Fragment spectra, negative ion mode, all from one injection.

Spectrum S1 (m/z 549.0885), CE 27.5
[300.0273,100] (C15H8O7-•)
[505.0984,80] (C23H21O13- (CO2 lost))
[271.0246,58]
[301.0347,40] (C15H9O7-)
[255.0298,28]
[243.0298,12] (C13H7O5-)
[151.0035,10]
[178.9988,6]
[272.0300,5]
[463.0914,4]
Which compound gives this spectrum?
Ion C24H21O15-, likely [M-H]- of C24H22O15; structure open. Likely class: Flavonoids. Confidence 0.99.
Ranked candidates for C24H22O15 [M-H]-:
30% Quercetin 3-O-malonylglucoside, O=C(O)CC(=O)OCC1OC(Oc2c(-c3ccc(O)c(O)c3)oc3cc(O)cc(O)c3c2=O)C(O)C(O)C1O
8% O=C(O)CC(=O)OC1C(Oc2c(-c3ccc(O)c(O)c3)oc3cc(O)cc(O)c3c2=O)OC(CO)C(O)C1O
6% O=C(O)CC(=O)OC1C(O)C(CO)OC(Oc2c(-c3ccc(O)c(O)c3)oc3cc(O)cc(O)c3c2=O)C1O
56% other

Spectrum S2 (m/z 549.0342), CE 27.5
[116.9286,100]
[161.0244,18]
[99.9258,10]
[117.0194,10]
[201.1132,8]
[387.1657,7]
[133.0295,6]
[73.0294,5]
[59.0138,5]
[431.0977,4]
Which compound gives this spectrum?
Unknown.

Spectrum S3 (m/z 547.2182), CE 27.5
[161.0243,100] (C9H5O3-)
[547.2180,72] (C28H35O11- precursor)
[133.0295,35] (C8H5O2-)
[135.0452,16] (C8H7O2-)
[179.0349,9] (C9H7O4-)
What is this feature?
Ion C28H35O11-, likely [M-H]- of C28H36O11; structure open. Confidence 0.99.
Ranked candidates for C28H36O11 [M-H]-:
30% CC(=O)C=CC1=C(C)C(O)C(OC2OC(COC(=O)C=Cc3ccc(O)c(O)c3)C(O)C(O)C2O)CC1(C)C
29% CC1=CC(=O)CC(C)(C)C1(O)C=CC(C)OC1OC(COC(=O)C=Cc2ccc(O)c(O)c2)C(O)C(O)C1O
41% other

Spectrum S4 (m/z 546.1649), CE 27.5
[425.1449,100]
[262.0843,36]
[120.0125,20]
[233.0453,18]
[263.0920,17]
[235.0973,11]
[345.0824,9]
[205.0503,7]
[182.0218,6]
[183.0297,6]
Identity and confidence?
Unassigned.

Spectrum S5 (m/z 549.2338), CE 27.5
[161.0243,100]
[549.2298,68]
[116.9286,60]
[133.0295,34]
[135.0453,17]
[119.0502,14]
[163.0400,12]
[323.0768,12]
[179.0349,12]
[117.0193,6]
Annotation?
No annotation.

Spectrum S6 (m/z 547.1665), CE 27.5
[163.0401,100] (C9H7O3-)
[119.0502,77] (C8H7O-)
[325.0927,43] (C15H17O8-)
[88.9880,13] (C2HO4-)
[151.0401,13] (C8H7O3-)
[153.0197,11] (C7H5O4-)
[303.0503,11]
[457.0776,6]
[145.0292,5] (C9H5O2-)
[125.0243,5] (C6H5O3-)
Identity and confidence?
Ion C23H31O15-, likely [M+CH3COO]- of C21H28O13; structure open. Confidence 0.92.
Ranked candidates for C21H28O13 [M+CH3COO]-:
14% O=C(C=Cc1ccc(OC2OC(CO)C(O)C(O)C2O)cc1)OC1OC(CO)C(O)C(O)C1O (in silico)
86% other

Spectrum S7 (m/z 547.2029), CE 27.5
[175.0246,100] (C6H7O6-)
[115.0038,61] (C4H3O4-)
[157.0143,32] (C6H5O5-)
[87.0087,32] (C3H3O3-)
[71.0136,18] (C3H3O2-)
[181.0146,17] (C8H5O5-)
[371.1242,13]
[139.0036,12]
[295.1081,12]
[485.1557,11]
Identity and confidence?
The ion is C24H35O14-. Confidence 0.91.

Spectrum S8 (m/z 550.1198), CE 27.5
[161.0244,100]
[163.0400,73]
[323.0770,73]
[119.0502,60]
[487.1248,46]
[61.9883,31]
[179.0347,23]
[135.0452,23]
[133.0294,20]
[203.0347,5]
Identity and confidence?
Unknown.

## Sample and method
Source given for the study: Pleuropterus multiflorus
MS platform: Q Exactive
Project: Reference metabolome of Pleuropterus multiflorus, several tissues, redundant spectra removed
